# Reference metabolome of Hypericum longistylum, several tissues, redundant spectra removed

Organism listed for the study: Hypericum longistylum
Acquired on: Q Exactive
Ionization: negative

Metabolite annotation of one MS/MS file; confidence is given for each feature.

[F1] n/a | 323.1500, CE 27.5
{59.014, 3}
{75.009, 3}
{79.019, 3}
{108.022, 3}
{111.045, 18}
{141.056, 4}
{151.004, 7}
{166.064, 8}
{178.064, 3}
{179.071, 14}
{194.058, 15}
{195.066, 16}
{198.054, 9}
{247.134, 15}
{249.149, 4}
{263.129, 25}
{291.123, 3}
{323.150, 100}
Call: The ion is C17H23O6-.
Peak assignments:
  59.014 C2H3O2-
  75.009 C2H3O3-
  79.019 C5H3O-
  108.022 C6H4O2-•
  111.045 C6H7O2-
  141.056 C7H9O3-
  166.064 C9H10O3-•
  178.064 C10H10O3-•
  179.071 C10H11O3-
  194.058 C10H10O4-•
  195.066 C10H11O4-
  198.054 C9H10O5-•
  247.134 C15H19O3- (C2H4O3 lost)
  249.149 C15H21O3- (C2H2O3 lost)
  263.129 C15H19O4- (C2H4O2 lost)
  323.150 precursor

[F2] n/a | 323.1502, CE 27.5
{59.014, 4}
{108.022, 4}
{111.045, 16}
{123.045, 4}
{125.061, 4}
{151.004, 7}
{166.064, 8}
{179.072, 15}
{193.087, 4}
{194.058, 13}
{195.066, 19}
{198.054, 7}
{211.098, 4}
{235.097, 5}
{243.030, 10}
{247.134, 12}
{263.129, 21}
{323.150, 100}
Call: The ion is C17H23O6-.
Peak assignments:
  59.014 C2H3O2-
  108.022 C6H4O2-•
  111.045 C6H7O2-
  123.045 C7H7O2-
  125.061 C7H9O2-
  166.064 C9H10O3-•
  179.072 C10H11O3-
  193.087 C11H13O3-
  194.058 C10H10O4-•
  195.066 C10H11O4-
  198.054 C9H10O5-•
  211.098 C11H15O4-
  235.097 C13H15O4- (C4H8O2 lost)
  247.134 C15H19O3- (C2H4O3 lost)
  263.129 C15H19O4- (C2H4O2 lost)
  323.150 precursor

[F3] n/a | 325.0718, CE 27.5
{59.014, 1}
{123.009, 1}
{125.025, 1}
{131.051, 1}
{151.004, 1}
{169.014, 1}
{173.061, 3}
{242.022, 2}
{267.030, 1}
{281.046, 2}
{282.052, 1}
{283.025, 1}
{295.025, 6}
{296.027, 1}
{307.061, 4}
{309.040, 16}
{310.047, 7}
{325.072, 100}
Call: C18H13O6-; most likely C18H14O6 as [M-H]-. No structure assigned.
Possible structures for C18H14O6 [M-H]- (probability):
  O-Demethylforbexanthone, CC1(C)C=Cc2cc3c(=O)c4c(O)cc(O)cc4oc3c(O)c2O1 6%
  6,10,11-trihydroxy-2,2-dimethylpyrano[3,2-c]xanthen-7-one, CC1(C)C=Cc2cc(O)c3c(=O)c4ccc(O)c(O)c4oc3c2O1 5%
  Globulixanthone C, CC1(C)C=Cc2c(cc(O)c3c(=O)c4c(O)c(O)ccc4oc23)O1 4%
  Jacareubin, CC1(C)C=Cc2c(cc3oc4c(O)c(O)ccc4c(=O)c3c2O)O1 4%
  other 81%
Peak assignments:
  59.014 C2H3O2-
  125.025 C6H5O3-
  131.051 C9H7O-
  169.014 C7H5O5-
  173.061 C11H9O2-
  281.046 C16H9O5- (C2H4O lost)
  307.061 C18H11O5- (H2O lost)
  309.040 C17H9O6- (CH4 lost)
  325.072 precursor

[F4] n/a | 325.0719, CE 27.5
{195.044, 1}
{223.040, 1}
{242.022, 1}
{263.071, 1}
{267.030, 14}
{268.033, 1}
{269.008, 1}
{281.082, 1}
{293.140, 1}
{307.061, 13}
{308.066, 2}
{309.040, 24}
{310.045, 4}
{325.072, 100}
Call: C18H13O6-; most likely C18H14O6 as [M-H]-. No structure assigned.
Possible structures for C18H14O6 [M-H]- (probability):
  O-Demethylforbexanthone, CC1(C)C=Cc2cc3c(=O)c4c(O)cc(O)cc4oc3c(O)c2O1 9%
  CC(C)(O)c1cc2c(cc(O)c3c(=O)c4cccc(O)c4oc32)o1 (in silico) 6%
  Jacareubin, CC1(C)C=Cc2c(cc3oc4c(O)c(O)ccc4c(=O)c3c2O)O1 5%
  6,10,11-trihydroxy-2,2-dimethylpyrano[3,2-c]xanthen-7-one, CC1(C)C=Cc2cc(O)c3c(=O)c4ccc(O)c(O)c4oc3c2O1 5%
  CC(C)(O)c1cc2c(O)c3c(=O)c4cc(O)ccc4oc3cc2o1 (in silico) 4%
  other 71%
Peak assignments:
  263.071 C17H11O3- (CH2O3 lost)
  307.061 C18H11O5- (H2O lost)
  309.040 C17H9O6- (CH4 lost)
  325.072 precursor

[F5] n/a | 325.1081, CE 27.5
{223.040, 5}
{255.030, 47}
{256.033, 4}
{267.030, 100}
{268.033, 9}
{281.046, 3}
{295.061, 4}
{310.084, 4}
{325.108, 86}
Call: C19H17O5-; most likely C19H18O5 as [M-H]-. No structure assigned.
Peak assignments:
  295.061 C17H11O5- (C2H6 lost)
  325.108 precursor

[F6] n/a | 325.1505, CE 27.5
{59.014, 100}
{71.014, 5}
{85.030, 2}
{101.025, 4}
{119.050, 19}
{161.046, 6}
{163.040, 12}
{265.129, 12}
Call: The ion is C13H25O9-.
Peak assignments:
  59.014 C2H3O2-
  71.014 C3H3O2-
  119.050 C8H7O-
  161.046 C6H9O5-
  163.040 C9H7O3-
  265.129 C11H21O7- (C2H4O2 lost)

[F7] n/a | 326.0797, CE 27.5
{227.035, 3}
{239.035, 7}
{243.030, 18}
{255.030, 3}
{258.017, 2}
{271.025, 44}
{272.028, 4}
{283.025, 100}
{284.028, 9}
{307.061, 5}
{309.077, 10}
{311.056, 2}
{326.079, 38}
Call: Best formula C14H18NO6P as [M-H]-; not identified further.
Peak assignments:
  271.025 C10H10NO6P-•
  283.025 C11H10NO6P-•
  309.077 C14H16NO5P-•
  326.079 precursor

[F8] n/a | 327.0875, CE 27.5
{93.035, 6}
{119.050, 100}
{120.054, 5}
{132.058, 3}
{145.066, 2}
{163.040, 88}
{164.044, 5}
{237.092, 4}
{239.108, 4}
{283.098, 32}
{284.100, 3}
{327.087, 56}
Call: The ion is C18H15O6-.
Peak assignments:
  93.035 C6H5O-
  119.050 C8H7O-
  163.040 C9H7O3-
  283.098 C17H15O4- (CO2 lost)
  327.087 precursor

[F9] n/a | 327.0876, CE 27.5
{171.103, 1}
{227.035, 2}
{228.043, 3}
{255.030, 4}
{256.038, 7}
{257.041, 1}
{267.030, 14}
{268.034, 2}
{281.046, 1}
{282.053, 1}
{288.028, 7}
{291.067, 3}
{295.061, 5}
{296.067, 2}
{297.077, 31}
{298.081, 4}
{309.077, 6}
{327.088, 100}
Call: The ion is C18H15O6-.
Peak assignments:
  227.035 C13H7O4-
  228.043 C13H8O4-•
  256.038 C14H8O5-•
  291.067 C18H11O4- (2 H2O lost)
  295.061 C17H11O5- (CH4O lost)
  297.077 C17H13O5- (CH2O lost)
  309.077 C18H13O5- (H2O lost)
  327.088 precursor

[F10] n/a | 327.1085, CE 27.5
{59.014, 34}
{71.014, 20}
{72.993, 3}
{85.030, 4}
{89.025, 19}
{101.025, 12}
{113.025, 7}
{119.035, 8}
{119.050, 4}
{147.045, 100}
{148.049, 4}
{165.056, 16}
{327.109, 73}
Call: C15H19O8-; most likely C15H20O8 as [M-H]-. No structure assigned.
Possible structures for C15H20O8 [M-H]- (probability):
  O=C(O)C(Cc1ccccc1)OC1OC(CO)C(O)C(O)C1O (in silico) 22%
  other 78%
Peak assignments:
  59.014 C2H3O2-
  71.014 C3H3O2-
  85.030 C4H5O2-
  89.025 C3H5O3-
  101.025 C4H5O3-
  113.025 C5H5O3-
  119.035 C4H7O4-
  147.045 C9H7O2-
  165.056 C9H9O3-
  327.109 precursor

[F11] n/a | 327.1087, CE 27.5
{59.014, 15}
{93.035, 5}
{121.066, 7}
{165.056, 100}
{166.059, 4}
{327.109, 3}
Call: C15H19O8-; most likely C15H20O8 as [M-H]-. No structure assigned.
Peak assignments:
  59.014 C2H3O2-
  93.035 C6H5O-
  121.066 C8H9O-
  165.056 C9H9O3-
  327.109 precursor

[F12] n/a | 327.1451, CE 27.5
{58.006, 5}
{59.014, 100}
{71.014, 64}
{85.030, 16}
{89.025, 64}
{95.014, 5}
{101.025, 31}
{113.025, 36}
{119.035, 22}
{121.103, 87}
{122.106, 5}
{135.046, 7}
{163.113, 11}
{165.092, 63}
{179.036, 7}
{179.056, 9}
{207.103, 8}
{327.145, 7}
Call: C16H23O7-; most likely C16H24O7 as [M-H]-. No structure assigned. Class: Fatty Acyls.
Possible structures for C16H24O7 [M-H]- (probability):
  Rhododendrin, CC(CCc1ccc(O)cc1)OC1OC(CO)C(O)C(O)C1O 48%
  other 52%
Peak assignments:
  59.014 C2H3O2-
  71.014 C3H3O2-
  85.030 C4H5O2-
  89.025 C3H5O3-
  95.014 C5H3O2-
  101.025 C4H5O3-
  113.025 C5H5O3-
  119.035 C4H7O4-
  121.103 C9H13-
  135.046 C8H7O2-
  163.113 C11H15O-
  165.092 C10H13O2-
  179.036 C9H7O4-
  179.056 C6H11O6-
  207.103 C12H15O3-
  327.145 precursor

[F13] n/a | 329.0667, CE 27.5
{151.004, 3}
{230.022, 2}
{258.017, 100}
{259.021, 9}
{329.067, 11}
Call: C17H13O7-; most likely C17H14O7 as [M-H]-. No structure assigned.

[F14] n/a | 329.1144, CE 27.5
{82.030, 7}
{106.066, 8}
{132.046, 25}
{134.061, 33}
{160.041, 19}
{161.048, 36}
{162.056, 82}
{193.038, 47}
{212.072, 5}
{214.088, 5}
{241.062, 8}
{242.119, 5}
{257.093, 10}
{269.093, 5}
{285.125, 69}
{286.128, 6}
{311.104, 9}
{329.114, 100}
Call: C17H17N2O5-; most likely C17H18N2O5 as [M-H]-. No structure assigned.
Peak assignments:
  82.030 C4H4NO-
  106.066 C7H8N-
  132.046 C8H6NO-
  134.061 C8H8NO-
  160.041 C9H6NO2-
  161.048 C9H7NO2-•
  162.056 C9H8NO2-
  193.038 C9H7NO4-•
  212.072 C13H10NO2-
  214.088 C13H12NO2-
  241.062 C13H9N2O3- (C4H8O2 lost)
  242.119 C15H16NO2- (C2HNO3 lost)
  257.093 C14H13N2O3- (C3H4O2 lost)
  269.093 C15H13N2O3- (C2H4O2 lost)
  285.125 C16H17N2O3- (CO2 lost)
  311.104 C17H15N2O4- (H2O lost)
  329.114 precursor

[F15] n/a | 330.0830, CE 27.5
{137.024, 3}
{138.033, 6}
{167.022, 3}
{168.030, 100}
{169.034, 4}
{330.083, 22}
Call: C13H16NO9-; most likely C13H17NO9 as [M-H]-. No structure assigned.
Peak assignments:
  168.030 C7H6NO4-
  330.083 precursor

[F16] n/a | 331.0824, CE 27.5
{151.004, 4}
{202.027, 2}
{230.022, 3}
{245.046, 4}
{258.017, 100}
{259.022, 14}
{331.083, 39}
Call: C17H15O7-; most likely C17H16O7 as [M-H]-. No structure assigned.
Possible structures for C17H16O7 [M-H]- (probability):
  1-Hydroxy-2,3,4,5-tetramethoxyxanthone, COc1c(OC)c(O)c2c(=O)c3cccc(OC)c3oc2c1OC 6%
  2,3,6-trimethoxyphenanthrene-4,5,9,10-tetrol, COc1cc2c(O)c(O)c3ccc(OC)c(O)c3c2c(O)c1OC 4%
  CC(O)CCOc1cc(O)c2c(=O)c3c(O)c(O)ccc3oc2c1 (in silico) 3%
  other 87%

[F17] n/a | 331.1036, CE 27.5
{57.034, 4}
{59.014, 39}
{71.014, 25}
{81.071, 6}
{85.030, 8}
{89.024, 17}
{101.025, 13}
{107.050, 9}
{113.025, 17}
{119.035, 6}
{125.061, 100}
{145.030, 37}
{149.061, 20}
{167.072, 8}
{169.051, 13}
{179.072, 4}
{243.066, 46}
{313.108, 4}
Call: C14H19O9-; most likely C14H20O9 as [M-H]-. No structure assigned.
Peak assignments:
  57.034 C3H5O-
  59.014 C2H3O2-
  71.014 C3H3O2-
  81.071 C6H9-
  85.030 C4H5O2-
  89.024 C3H5O3-
  101.025 C4H5O3-
  107.050 C7H7O-
  113.025 C5H5O3-
  119.035 C4H7O4-
  125.061 C7H9O2-
  145.030 C9H5O2-
  149.061 C9H9O2-
  167.072 C9H11O3-
  169.051 C8H9O4-
  179.072 C10H11O3-

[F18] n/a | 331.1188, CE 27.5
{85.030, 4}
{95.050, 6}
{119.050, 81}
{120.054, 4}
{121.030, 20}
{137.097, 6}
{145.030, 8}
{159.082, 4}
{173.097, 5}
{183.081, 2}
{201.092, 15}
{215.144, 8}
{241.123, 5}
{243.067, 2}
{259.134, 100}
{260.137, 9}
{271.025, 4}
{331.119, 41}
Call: C18H19O6-; most likely C18H20O6 as [M-H]-. No structure assigned.
Peak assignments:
  85.030 C4H5O2-
  95.050 C6H7O-
  119.050 C8H7O-
  121.030 C7H5O2-
  137.097 C9H13O-
  145.030 C9H5O2-
  159.082 C11H11O-
  173.097 C12H13O-
  201.092 C13H13O2-
  215.144 C15H19O-
  241.123 C16H17O2- (C2H2O4 lost)
  259.134 C16H19O3- (C2O3 lost)
  331.119 precursor

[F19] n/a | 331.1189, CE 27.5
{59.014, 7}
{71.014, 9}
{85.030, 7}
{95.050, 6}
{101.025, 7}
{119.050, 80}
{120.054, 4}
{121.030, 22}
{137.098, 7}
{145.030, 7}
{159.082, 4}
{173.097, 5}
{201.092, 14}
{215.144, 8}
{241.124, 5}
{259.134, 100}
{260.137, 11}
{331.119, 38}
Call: C18H19O6-; most likely C18H20O6 as [M-H]-. No structure assigned.
Peak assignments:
  59.014 C2H3O2-
  71.014 C3H3O2-
  85.030 C4H5O2-
  95.050 C6H7O-
  101.025 C4H5O3-
  119.050 C8H7O-
  121.030 C7H5O2-
  137.098 C9H13O-
  145.030 C9H5O2-
  159.082 C11H11O-
  173.097 C12H13O-
  201.092 C13H13O2-
  215.144 C15H19O-
  241.124 C16H17O2- (C2H2O4 lost)
  259.134 C16H19O3- (C2O3 lost)
  331.119 precursor

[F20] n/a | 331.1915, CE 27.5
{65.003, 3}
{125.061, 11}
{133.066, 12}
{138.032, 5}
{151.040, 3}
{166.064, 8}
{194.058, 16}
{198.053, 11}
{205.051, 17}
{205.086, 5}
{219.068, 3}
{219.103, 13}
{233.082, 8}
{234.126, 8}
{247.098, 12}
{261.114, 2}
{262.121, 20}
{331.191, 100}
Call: C20H27O4-; most likely C20H28O4 as [M-H]-. No structure assigned.
Possible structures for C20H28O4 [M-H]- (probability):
  CC(C)=CCC1(CC=C(C)C)C(=O)C(=O)C(C(=O)CC(C)C)C1=O 28%
  Humulinic acid, TMS, CCC(C)C(=O)C1C(=O)C(=O)C(CC=C(C)C)(CC=C(C)C)C1=O 23%
  CC(C)=CCC1(CC=C(C)C)C(=O)CC(=O)C(C(=O)C(C)C)C1=O 7%
  other 42%
Peak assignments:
  65.003 C4HO-
  125.061 C7H9O2-
  133.066 C9H9O-
  138.032 C7H6O3-•
  151.040 C8H7O3-
  166.064 C9H10O3-•
  194.058 C10H10O4-•
  205.051 C11H9O4-
  219.103 C13H15O3-
  233.082 C13H13O4- (C7H14 lost)
  234.126 C14H18O3-•
  247.098 C14H15O4- (C6H12 lost)
  261.114 C15H17O4- (C5H10 lost)
  262.121 C15H18O4-•
  331.191 precursor

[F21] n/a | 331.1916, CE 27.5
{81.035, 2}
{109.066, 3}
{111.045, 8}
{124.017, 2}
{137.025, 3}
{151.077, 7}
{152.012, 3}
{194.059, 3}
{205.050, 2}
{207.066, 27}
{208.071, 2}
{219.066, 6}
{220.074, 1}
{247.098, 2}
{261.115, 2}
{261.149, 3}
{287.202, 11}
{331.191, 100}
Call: C20H27O4-; most likely C20H28O4 as [M-H]-. No structure assigned.
Possible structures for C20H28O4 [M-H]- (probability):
  CC(C)=CCCC(C)=CCc1c(O)cc(O)c(C(=O)C(C)C)c1O 30%
  CC(C)=CCCC1(C)CCc2c(O)cc(O)c(C(=O)C(C)C)c2O1 9%
  CC(C)=CCC1Cc2c(cc(O)c(C(=O)C(C)C)c2O)OC1(C)C 8%
  CC(C)=CCCC1(C)CCc2c(cc(O)c(C(=O)C(C)C)c2O)O1 7%
  Hyperjovinol B, CC(C)C(=O)c1c(O)cc2c(c1O)CC1C(C)(C)CCCC1(C)O2 5%
  other 41%
Peak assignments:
  81.035 C5H5O-
  109.066 C7H9O-
  111.045 C6H7O2-
  137.025 C7H5O3-
  151.077 C9H11O2-
  152.012 C7H4O4-•
  194.059 C10H10O4-•
  205.050 C11H9O4-
  207.066 C11H11O4-
  219.066 C12H11O4-
  247.098 C14H15O4- (C6H12 lost)
  261.149 C16H21O3- (C4H6O lost)
  287.202 C19H27O2- (CO2 lost)
  331.191 precursor

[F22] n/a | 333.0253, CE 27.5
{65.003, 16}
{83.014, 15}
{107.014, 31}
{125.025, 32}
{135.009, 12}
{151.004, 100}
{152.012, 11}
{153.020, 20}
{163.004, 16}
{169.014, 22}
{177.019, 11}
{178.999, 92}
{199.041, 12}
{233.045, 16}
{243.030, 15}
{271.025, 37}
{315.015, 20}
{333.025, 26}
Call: The ion is C15H9O9-.
Peak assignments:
  65.003 C4HO-
  83.014 C4H3O2-
  152.012 C7H4O4-•
  153.020 C7H5O4-
  169.014 C7H5O5-
  177.019 C9H5O4-
  199.041 C12H7O3-
  233.045 C12H9O5- (C3O4 lost)
  243.030 C13H7O5- (C2H2O4 lost)
  333.025 precursor

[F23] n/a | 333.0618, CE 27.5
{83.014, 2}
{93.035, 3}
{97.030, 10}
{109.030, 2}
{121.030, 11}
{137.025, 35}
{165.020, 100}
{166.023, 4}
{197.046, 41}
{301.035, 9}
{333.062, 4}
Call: C16H13O8-; most likely C16H14O8 as [M-H]-. No structure assigned.
Possible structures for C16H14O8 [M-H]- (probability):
  jaboticabin, COC(=O)Cc1c(O)cc(O)cc1OC(=O)c1ccc(O)c(O)c1 41%
  other 59%
Peak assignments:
  97.030 C5H5O2-
  121.030 C7H5O2-
  137.025 C7H5O3-
  165.020 C8H5O4-
  197.046 C9H9O5-
  301.035 C15H9O7- (CH4O lost)
  333.062 precursor

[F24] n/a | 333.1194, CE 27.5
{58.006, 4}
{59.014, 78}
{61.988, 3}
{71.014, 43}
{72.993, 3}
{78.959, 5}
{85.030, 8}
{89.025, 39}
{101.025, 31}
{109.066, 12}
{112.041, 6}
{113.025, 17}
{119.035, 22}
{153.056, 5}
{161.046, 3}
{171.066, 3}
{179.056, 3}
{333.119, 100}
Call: C14H21O9-; most likely C14H22O9 as [M-H]-. No structure assigned.
Peak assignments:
  59.014 C2H3O2-
  71.014 C3H3O2-
  85.030 C4H5O2-
  89.025 C3H5O3-
  101.025 C4H5O3-
  109.066 C7H9O-
  113.025 C5H5O3-
  119.035 C4H7O4-
  153.056 C8H9O3-
  171.066 C8H11O4-
  179.056 C6H11O6-
  333.119 precursor

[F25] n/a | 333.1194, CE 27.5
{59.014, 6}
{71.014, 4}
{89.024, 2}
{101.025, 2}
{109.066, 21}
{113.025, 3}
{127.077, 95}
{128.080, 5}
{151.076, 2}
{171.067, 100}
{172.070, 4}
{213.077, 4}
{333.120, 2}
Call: C14H21O9-; most likely C14H22O9 as [M-H]-. No structure assigned.
Peak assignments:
  59.014 C2H3O2-
  109.066 C7H9O-
  127.077 C7H11O2-
  171.067 C8H11O4-
  333.120 precursor

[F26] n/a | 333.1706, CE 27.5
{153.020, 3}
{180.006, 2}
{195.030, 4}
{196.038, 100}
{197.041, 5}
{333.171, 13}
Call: The ion is C19H25O5-. Class: Organooxygen compounds.
Peak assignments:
  196.038 C9H8O5-•
  333.171 precursor

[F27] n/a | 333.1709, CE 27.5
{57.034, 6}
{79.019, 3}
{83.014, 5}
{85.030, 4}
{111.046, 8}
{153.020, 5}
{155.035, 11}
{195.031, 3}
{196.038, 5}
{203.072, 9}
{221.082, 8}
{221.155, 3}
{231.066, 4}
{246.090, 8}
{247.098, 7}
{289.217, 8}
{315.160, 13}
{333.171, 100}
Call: The ion is C19H25O5-.
Peak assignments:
  57.034 C3H5O-
  79.019 C5H3O-
  83.014 C4H3O2-
  85.030 C4H5O2-
  111.046 C6H7O2-
  153.020 C7H5O4-
  155.035 C7H7O4-
  195.031 C9H7O5-
  196.038 C9H8O5-•
  203.072 C12H11O3-
  221.082 C12H13O4-
  221.155 C14H21O2-
  231.066 C13H11O4-
  246.090 C14H14O4-•
  247.098 C14H15O4- (C5H10O lost)
  315.160 C19H23O4- (H2O lost)
  333.171 precursor

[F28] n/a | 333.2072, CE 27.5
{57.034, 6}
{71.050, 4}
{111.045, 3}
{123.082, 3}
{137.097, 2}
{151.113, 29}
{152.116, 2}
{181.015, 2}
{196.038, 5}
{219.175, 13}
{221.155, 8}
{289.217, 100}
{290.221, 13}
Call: The ion is C20H29O4-.
Peak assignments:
  57.034 C3H5O-
  71.050 C4H7O-
  151.113 C10H15O-
  219.175 C15H23O-
  221.155 C14H21O2-
  289.217 C19H29O2- (CO2 lost)

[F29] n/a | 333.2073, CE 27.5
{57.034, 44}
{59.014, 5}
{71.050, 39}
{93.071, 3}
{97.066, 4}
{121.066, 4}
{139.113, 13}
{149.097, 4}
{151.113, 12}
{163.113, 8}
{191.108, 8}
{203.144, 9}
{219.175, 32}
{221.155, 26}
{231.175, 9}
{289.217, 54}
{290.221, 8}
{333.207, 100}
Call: The ion is C20H29O4-.
Peak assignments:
  57.034 C3H5O-
  59.014 C2H3O2-
  71.050 C4H7O-
  93.071 C7H9-
  97.066 C6H9O-
  121.066 C8H9O-
  139.113 C9H15O-
  149.097 C10H13O-
  151.113 C10H15O-
  163.113 C11H15O-
  191.108 C12H15O2-
  203.144 C14H19O-
  219.175 C15H23O-
  221.155 C14H21O2-
  231.175 C16H23O-
  289.217 C19H29O2- (CO2 lost)
  333.207 precursor
